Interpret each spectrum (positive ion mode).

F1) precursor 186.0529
strong (>30%): 186.0527 [precursor] 156.0422 [C5H11KNO2+ loss of CH2O]
medium (5-30%): 86.0966 [C5H12N+ loss of CHKO3] 74.0968 [C4H12N+ loss of C2HKO3]
Result: Composition C6H13KNO3+; not identified further. Likely class: Carboxylic acids and derivatives. This ion alone may not settle the call. RT 0.3 min.

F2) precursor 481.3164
strong (>30%): 445.2957 [C27H41O5+ loss of 2 H2O] 371.2216 165.1276 [C11H17O+] 69.0702 [C5H9+]
medium (5-30%): 463.3042 [C27H43O6+ loss of H2O] 427.2835 [C27H39O4+ loss of 3 H2O] 409.2739 [C27H37O3+ loss of H8O4] 301.1813 283.1686 187.1120 [C13H15O+] 173.0963 [C12H13O+] 147.1171 [C11H15+] 145.1013 [C11H13+] 135.1166 [C10H15+] 125.0961 [C8H13O+] 123.0805 [C8H11O+] 121.1009 [C9H13+] 107.0857 [C8H11+] 99.0805 [C6H11O+] 97.0649 [C6H9O+] 93.0701 [C7H9+] 81.0701 [C6H9+]
Result: Composition C27H45O7+; not identified further. Likely class: Steroids and steroid derivatives. RT 3.1 min.
Ranked candidates for C27H44O7 [M+H]+: Ecdysterone, CC(C)(O)CCC(O)C(C)(O)C1CCC2(O)C3=CC(=O)C4CC(O)C(O)CC4(C)C3CCC12C (12%) | other (88%)

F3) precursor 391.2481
strong (>30%): 391.2490 [precursor]
medium (5-30%): 355.2270 [C23H31O3+ loss of 2 H2O] 337.2170 [C23H29O2+ loss of 3 H2O] 201.1277 [C14H17O+ loss of C9H18O4] 189.1271 [C13H17O+] 183.1171 [C14H15+] 175.1121 [C12H15O+] 173.1328 [C13H17+] 171.1164 [C13H15+] 163.1113 [C11H15O+] 161.0962 [C11H13O+] 159.1170 [C12H15+] 157.1015 [C12H13+] 149.0962 [C10H13O+] 149.0237 [C8H5O3+] 147.0802 [C10H11O+] 145.1015 [C11H13+] 133.1012 [C10H13+] 119.0854 [C9H11+] 97.0647 [C6H9O+] 95.0856 [C7H11+] 93.0699 [C7H9+]
Result: C23H35O5+; most likely C23H34O5 as [M+H]+. No structure assigned. Likely class: Steroids and steroid derivatives. RT 3.5 min.

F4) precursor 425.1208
strong (>30%): 425.1207 [precursor] 395.1107 [C20H20NaO7+ loss of CH2O]
medium (5-30%): 377.0989 [C20H18NaO6+ loss of CH4O2]
weak (<5%): 407.1130 365.0992 [C19H18NaO6+ loss of C2H4O2] 314.0571 126.8496 52.9110
Result: Composition C21H22NaO8+; not identified further. RT 3.8 min.

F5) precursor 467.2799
strong (>30%): 467.2793 [precursor] 449.2687 [C29H37O4+ loss of H2O]
medium (5-30%): 431.2578 [C29H35O3+ loss of 2 H2O] 419.2592 [C28H35O3+ loss of CH4O2] 273.1495 [C17H21O3+ loss of C12H18O2] 229.1226 [C15H17O2+] 201.1279 [C14H17O+] 199.1128 [C14H15O+] 187.1123 [C13H15O+] 185.1325 [C14H17+] 175.1114 [C12H15O+] 173.1328 [C13H17+] 171.1171 [C13H15+] 161.1335 [C12H17+] 159.1170 [C12H15+] 157.1015 [C12H13+] 145.1009 [C11H13+] 135.0804 [C9H11O+] 131.0855 [C10H11+] 119.0855 [C9H11+] 107.0851 [C8H11+] 95.0494 [C6H7O+]
Result: Ion formula probably C29H39O5+. RT 4.0 min.

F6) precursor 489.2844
strong (>30%): 443.2789 [C27H39O5+ loss of CH2O2] 371.2220 [C23H31O4+ loss of C5H10O3]
medium (5-30%): 425.2674 237.1116 [C13H17O4+] 233.1539 [C15H21O2+] 217.1570 209.1161 191.1066 [C12H15O2+] 189.1276 [C13H17O+] 187.1480 [C14H19+] 173.1323 [C13H17+] 173.0968 [C12H13O+] 163.0759 [C10H11O2+] 161.0957 [C11H13O+] 157.1013 [C12H13+] 147.1166 [C11H15+] 145.1015 [C11H13+] 133.1012 [C10H13+] 119.0858 [C9H11+] 107.0856 [C8H11+] 105.0707 [C8H9+] 99.0807 [C6H11O+]
Result: Composition C28H41O7+; not identified further. RT 4.1 min.

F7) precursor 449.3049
strong (>30%): 449.3051 [precursor] 403.2999 [C29H39O+ loss of CH2O2] 199.1480 [C15H19+] 185.1326 [C14H17+] 119.0855 [C9H11+] 95.0856 [C7H11+] 95.0492 [C6H7O+]
medium (5-30%): 431.2940 [C30H39O2+ loss of H2O] 231.1379 [C15H19O2+] 201.1638 [C15H21+] 187.1481 [C14H19+] 175.1481 [C13H19+] 173.1324 [C13H17+] 161.1324 [C12H17+] 159.1169 [C12H15+] 147.1167 [C11H15+] 145.1013 [C11H13+] 133.1012 [C10H13+] 123.0805 [C8H11O+] 121.1011 [C9H13+] 107.0856 [C8H11+] 81.0700 [C6H9+]
Result: Composition C30H41O3+; not identified further. RT 4.3 min.

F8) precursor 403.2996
strong (>30%): 403.2997 [precursor]
medium (5-30%): 385.2898 [C29H37+ loss of H2O] 211.1485 [C16H19+ loss of C13H20O] 209.1326 [C16H17+ loss of C13H22O] 199.1479 [C15H19+] 197.1326 [C15H17+] 187.1480 [C14H19+] 185.1319 [C14H17+] 183.1169 [C14H15+] 173.1326 [C13H17+] 171.1171 [C13H15+] 159.1166 [C12H15+] 157.1019 [C12H13+] 147.1167 [C11H15+] 145.1008 [C11H13+] 131.0859 [C10H11+] 121.1012 [C9H13+] 119.0855 [C9H11+] 109.1010 [C8H13+] 107.0855 [C8H11+] 105.0700 [C8H9+] 95.0855 [C7H11+]
Result: Composition C29H39O+; not identified further. This ion alone may not settle the call. RT 4.3 min.

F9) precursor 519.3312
strong (>30%): 519.3317 [precursor]
medium (5-30%): 483.3112 [C30H43O5+ loss of 2 H2O] 453.3014 437.3066 [C29H41O3+ loss of CH6O4] 217.1589 [C15H21O+] 215.1437 203.1430 189.1638 [C14H21+] 189.1282 [C13H17O+] 187.1478 [C14H19+] 185.1326 [C14H17+] 183.1164 175.1481 [C13H19+] 173.1325 [C13H17+] 171.1160 [C13H15+] 161.0959 159.1168 [C12H15+] 157.1009 [C12H13+] 145.1009 [C11H13+] 133.1011 [C10H13+] 119.0856 [C9H11+] 105.0700 [C8H9+]
Result: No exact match. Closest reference: Arjungenin, CC1(C)CCC2(C(=O)O)CCC3(C)C(=CCC4C5(C)CC(O)C(O)C(C)(CO)C5CCC43C)C2C1O ([M+H-H2O]+ 487.3418), shifted by +31.9898 (+O2). That gives C30H47O7+. The link is tentative. RT 4.4 min.

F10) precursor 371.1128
strong (>30%): 149.0234 [C8H5O3+] 135.0440 [C8H7O2+]
medium (5-30%): 353.1389 323.0914 [C19H15O5+ loss of CH4O2] 226.2035 203.1066 [C13H15O2+ loss of C7H4O5] 201.0555 [C12H9O3+ loss of C8H10O4] 157.0653 [C11H9O+] 145.9252 81.0333 [C5H5O+]
Result: C20H19O7+; most likely C20H18O7 as [M+H]+. No structure assigned. Likely class: Furanoid lignans. RT 4.7 min.
Ranked candidates for C20H18O7 [M+H]+: Sesaminone, O=C(c1ccc2c(c1)OCO2)C1COC(c2ccc3c(c2)OCO3)C1CO (15%) | 4-Hydroxysesamin, OC1OC(c2ccc3c(c2)OCO3)C2COC(c3ccc4c(c3)OCO4)C12 (9%) | paulownin, OC12COC(c3ccc4c(c3)OCO4)C1COC2c1ccc2c(c1)OCO2 (7%) | OC1OCC2C(c3ccc4c(c3)OCO4)OC(c3ccc4c(c3)OCO4)C12 (3%) | OC1(c2ccc3c(c2)OCO3)OCC2C(c3ccc4c(c3)OCO4)OCC21 (in silico) (3%) | other (63%)

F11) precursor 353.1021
strong (>30%): 135.0440 [C8H7O2+]
medium (5-30%): 353.1022 [precursor] 323.0916 [C19H15O5+ loss of CH2O] 149.0233 [C8H5O3+]
Result: Composition C20H17O6+; not identified further. RT 5.0 min.
Ranked candidates for C20H18O7 [M+H-H2O]+: Sesaminone, O=C(c1ccc2c(c1)OCO2)C1COC(c2ccc3c(c2)OCO3)C1CO (13%) | paulownin, OC12COC(c3ccc4c(c3)OCO4)C1COC2c1ccc2c(c1)OCO2 (9%) | 4-Hydroxysesamin, OC1OC(c2ccc3c(c2)OCO3)C2COC(c3ccc4c(c3)OCO4)C12 (8%) | OC1(c2ccc3c(c2)OCO3)OCC2C(c3ccc4c(c3)OCO4)OCC21 (in silico) (4%) | other (66%)

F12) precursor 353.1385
strong (>30%): 353.1385 [precursor] 321.1123 [C20H17O4+ loss of CH4O] 303.1016 [C20H15O3+ loss of CH6O2] 177.0910 [C11H13O2+ loss of C10H8O3] 175.0389 [C10H7O3+ loss of C11H14O2] 149.0599 [C9H9O2+]
medium (5-30%): 335.1270 [C21H19O4+ loss of H2O] 304.1102 293.1171 [C19H17O3+ loss of C2H4O2] 263.1059 [C18H15O2+ loss of C3H6O3] 235.1115 [C17H15O+ loss of C4H6O4] 199.0749 [C13H11O2+ loss of C8H10O3] 163.0391 [C9H7O3+ loss of C12H14O2] 161.0597 [C10H9O2+ loss of C11H12O3] 151.0752 [C9H11O2+] 147.0805 [C10H11O+] 147.0439 [C9H7O2+] 146.0725 [C10H10O+•] 145.0648 [C10H9O+] 135.0439 [C8H7O2+] 131.0495 [C9H7O+] 121.0647 [C8H9O+]
Result: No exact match. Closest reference: arctigenin, COc1cc(CC2C(=O)OCC2Cc2ccc(OC)c(OC)c2)ccc1O ([M+H-H2O]+ 355.1540), shifted by -2.0157 (-H2). Ion formula C21H21O5+. RT 5.3 min.

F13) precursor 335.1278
strong (>30%): 335.1280 [precursor] 320.1031 304.1091 [C20H16O3+•] 303.1015 [C20H15O3+ loss of CH4O]
medium (5-30%): 305.1172 [C20H17O3+ loss of CH2O] 305.0806 [C19H13O4+ loss of C2H6] 290.0935 [C19H14O3+•] 289.0858 [C19H13O3+ loss of C2H6O] 277.1223 [C19H17O2+ loss of C2H2O2] 274.0985 [C19H14O2+•] 273.0899 262.0981 [C18H14O2+•] 261.0915 [C18H13O2+ loss of C3H6O2] 246.1040 [C18H14O+•] 245.0925 199.0750 [C13H11O2+ loss of C8H8O2]
weak (<5%): 319.0957 [C20H15O4+ loss of CH4] 288.0779 277.0858 [C18H13O3+ loss of C3H6O] 275.0702 [C18H11O3+ loss of C3H8O] 260.0836 233.0939
Result: Composition C21H19O4+; not identified further. RT 5.4 min.

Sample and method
Source given for the study: environmental samples
Mass spectrometer: Q Exactive
Preparation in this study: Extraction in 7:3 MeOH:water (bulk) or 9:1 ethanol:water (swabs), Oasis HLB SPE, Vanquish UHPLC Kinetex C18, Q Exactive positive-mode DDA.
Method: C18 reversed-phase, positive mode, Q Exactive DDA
Material: soil
Title: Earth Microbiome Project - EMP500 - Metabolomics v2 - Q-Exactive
